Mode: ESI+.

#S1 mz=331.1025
(81.0341 160) C5H5O+
(97.0294 177) C5H5O2+
(105.0706 59) C8H9+
(109.0083 58)
(109.0286 999) C6H5O2+
(110.0303 67)
(127.0389 904) C6H7O3+
(139.0363 54)
(149.0603 116) C9H9O2+ loss of C5H10O7
(169.0518 131)
Annotation?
The ion is C14H19O9+. Confidence 1.00. Retention time: 321 s.
Ranked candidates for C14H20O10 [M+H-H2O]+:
  18% CC(=O)OCC1OC(O)C(OC(C)=O)C(OC(C)=O)C1OC(C)=O
  82% not listed

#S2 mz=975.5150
(109.0276 70) C6H5O2+
(141.0180 273) C6H5O4+
(145.0491 176) C6H9O4+
(159.0285 123) C6H7O5+
(163.0613 331)
(169.0489 96) C8H9O4+
(177.0392 72) C6H9O6+
(219.1738 73) C15H23O+
(233.1931 73)
(263.2014 114) C17H27O2+
(381.3155 105) C27H41O+
(421.3484 295)
(422.3479 120)
(439.3581 755) C30H47O2+
(440.3614 306)
(453.3371 72) C30H45O3+
(455.3503 73)
(457.3678 999) C30H49O3+
(458.3727 343)
(597.3768 79) C36H53O7+
(615.3856 144)
(616.3874 70)
Annotation?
Likely formula C48H78O20 ([M+H]+, ion C48H79O20+). Confidence 0.95. Retention time: 323 s.

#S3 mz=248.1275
(176.0713 347) C10H10NO2+ loss of C4H8O
(185.1197 50)
(202.0870 228) C12H12NO2+ loss of C2H6O
(204.0665 999) C11H10NO3+ loss of C3H8
(205.0728 311) C11H11NO3+•
(219.0894 186) C12H13NO3+•
(220.0945 63)
(233.1067 361)
(246.2251 56)
Best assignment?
Likely formula C14H17NO3 ([M+H]+, ion C14H18NO3+). Confidence 0.97. Retention time: 333 s.

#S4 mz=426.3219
(145.1005 30)
(147.1172 47) C11H15+
(159.1165 47) C12H15+
(161.1333 28)
(185.1342 24)
(199.1485 41) C15H19+
(213.1642 67) C16H21+
(227.1414 27)
(227.1796 32)
(245.1539 65)
(247.1679 27)
(254.2036 28)
(255.2108 21)
(261.1858 29)
(273.1831 26)
(319.2430 31)
(337.2539 54) C24H33O+ loss of H11NO4
(355.2635 999) C24H35O2+ loss of H9NO3
(356.2677 270)
(357.2710 45)
(373.2761 103)
(374.2786 21)
Identity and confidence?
cholic acid, CC(CCC(=O)O)C1CCC2C3C(O)CC4CC(O)CCC4(C)C3CC(O)C12C or a close isomer (C24H40O5, [M+NH4]+). Class: Steroids and steroid derivatives. Confidence 0.99. Retention time: 343 s.
Ranked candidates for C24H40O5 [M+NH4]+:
  45% cholic acid, CC(CCC(=O)O)C1CCC2C3C(O)CC4CC(O)CCC4(C)C3CC(O)C12C
  10% Muricholic acid, CC(CCC(=O)O)C1CCC2C3C(O)C(O)C4CC(O)CCC4(C)C3CCC12C
  7% CC(CCC(=O)O)C1C(O)CC2C3C(O)CC4CCCCC4(C)C3CC(O)C21C
  5% CC(CCC(=O)O)C1CC(O)C2C3CCC4CC(O)CCC4(C)C3C(O)CC12C
  4% 1,3,12-Trihydroxycholan-24-oic acid, CC(CCC(=O)O)C1CCC2C3CCC4CC(O)CC(O)C4(C)C3CC(O)C12C
  29% not listed

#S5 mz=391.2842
(105.0700 92) C8H9+
(107.0862 112) C8H11+
(119.0853 74) C9H11+
(133.1020 148) C10H13+
(145.1020 131) C11H13+
(147.1166 132) C11H15+
(159.1161 124) C12H15+
(161.1346 107)
(171.1153 84)
(173.1314 71)
(175.1506 88)
(193.1217 69) C12H17O2+ loss of C12H22O2
(199.1470 107)
(207.1374 90) C13H19O2+ loss of C11H20O2
(213.1629 286) C16H21+ loss of C8H18O4
(227.1799 90) C17H23+ loss of C7H16O4
(241.1960 79) C18H25+ loss of C6H14O4
(245.1536 117) C16H21O2+ loss of C8H18O2
(261.1868 77)
(337.2535 71) C24H33O+ loss of 3 H2O
(355.2632 999) C24H35O2+ loss of 2 H2O
(356.2646 271)
Best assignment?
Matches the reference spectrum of cholic acid. Formula C24H40O5, ion [M+H-H2O]+, structure CC(CCC(=O)O)C1CCC2C3C(O)CC4CC(O)CCC4(C)C3CC(O)C12C. Could also be Cygnocholic acid (CC(CCC(=O)O)C1CC(O)C2C3C(O)CC4CC(O)CCC4(C)C3CCC12C). Retention time: 343 s.

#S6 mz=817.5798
(337.2536 39)
(355.2635 999) C24H35O2+
(356.2667 282)
(357.2694 35)
(373.2740 581) C24H37O3+
(374.2780 144)
(375.2831 28)
(391.2858 21)
Which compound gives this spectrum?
Tentative composition C48H81O10+. Confidence 0.72. Retention time: 343 s.
Ranked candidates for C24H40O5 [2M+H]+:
  30% cholic acid, CC(CCC(=O)O)C1CCC2C3C(O)CC4CC(O)CCC4(C)C3CC(O)C12C
  70% not listed

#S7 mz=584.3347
(86.0963 33)
(104.1072 160) C5H14NO+
(105.1098 22)
(184.0732 999) C5H15NO4P+
(185.0762 65)
(258.1151 26)
(548.3156 31)
(566.3249 307) C30H49NO7P+ loss of H2O
(567.3269 142)
(568.3319 20)
What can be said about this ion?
Likely formula C30H50NO8P ([M+H]+, ion C30H51NO8P+). Class: Glycerophospholipids. Confidence 0.95. Retention time: 350 s.

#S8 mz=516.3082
(86.0972 36)
(104.1069 226) C5H14NO+
(124.9988 77)
(184.0734 999) C5H15NO4P+
(185.0766 58)
(455.2183 23)
(498.2982 32)
(516.3069 162) C26H47NO7P+ (precursor)
What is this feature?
Level 3: LPC 18:4 | C26H46NO7P | [M+H]+. Retention time: 375 s.

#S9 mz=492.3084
(86.0949 47)
(104.1067 206) C5H14NO+
(125.0001 49) C2H6O4P+
(184.0730 999) C5H15NO4P+
(185.0762 122)
(309.2385 38)
(437.1913 30)
(474.2983 53) C24H45NO6P+ loss of H2O
(492.3066 198) C24H47NO7P+ (precursor)
What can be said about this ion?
Level 3: LPC 16:2 | C24H46NO7P | [M+H]+. Retention time: 375 s.

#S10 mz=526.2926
(95.0847 75) C7H11+
(98.9848 85) H4O4P+
(105.0710 145)
(119.0872 70)
(121.1015 63) C9H13+
(131.0856 129) C10H11+
(133.1011 69) C10H13+
(143.0883 66)
(145.1019 131) C11H13+
(171.1194 59)
(173.0236 72)
(183.1183 67)
(184.0746 240)
(185.0773 80)
(186.0785 128)
(354.2773 249)
(355.2804 80)
(385.2743 999) C25H37O3+ loss of C2H8NO4P
(386.2754 299)
(387.2848 62)
(481.2317 90)
(523.3493 65)
Which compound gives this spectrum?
The ion is C27H45NO7P+. Confidence 0.99. Retention time: 407 s.

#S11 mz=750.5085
(89.0611 47)
(117.0890 72)
(184.0734 149) C5H15NO4P+
(433.2744 48) C25H40NO3P+•
(491.3174 49) C28H46NO4P+•
(575.4936 51)
(605.5388 75) C38H71NO4+•
(606.5433 60)
(750.5032 999) C42H73NO8P+ (precursor)
Which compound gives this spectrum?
Fragments are those of a phosphatidylcholine. Mass fits PC 34:6, C42H72NO8P, as [M+H]+. Retention time: 578 s.

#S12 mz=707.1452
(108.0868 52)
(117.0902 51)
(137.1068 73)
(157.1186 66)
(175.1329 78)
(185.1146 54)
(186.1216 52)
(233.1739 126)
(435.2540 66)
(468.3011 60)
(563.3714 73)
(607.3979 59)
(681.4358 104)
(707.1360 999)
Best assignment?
Unassigned. Retention time: 660 s.

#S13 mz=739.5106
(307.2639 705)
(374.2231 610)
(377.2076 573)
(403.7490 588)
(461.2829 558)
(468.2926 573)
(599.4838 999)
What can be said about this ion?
Not annotated. Retention time: 677 s.

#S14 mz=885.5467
(283.0184 999) C6H13NaO9P+
(284.0225 78)
(286.9897 44)
(307.2637 33)
(603.5354 170) C39H71O4+
(604.5367 110)
(605.5402 29)
(625.5145 48)
(626.5174 22)
(881.5140 25)
(882.5189 37)
(883.5150 22)
(885.5449 346) C45H83NaO13P+ (precursor)
Which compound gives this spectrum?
Likely formula C45H83O13P ([M+Na]+, ion C45H83NaO13P+). Confidence 0.96. Retention time: 788 s.

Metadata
Source given for the study: food metagenome
Acquired on: maXis
Preparation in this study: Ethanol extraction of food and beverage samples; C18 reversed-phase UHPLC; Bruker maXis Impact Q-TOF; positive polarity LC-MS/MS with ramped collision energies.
This injection: method: C18 RP-UHPLC, Bruker maXis Impact Q-TOF, positive mode LC-MS/MS; material: food and beverage; extract: ethanol
Dataset: Global Foodomics dataset 3500
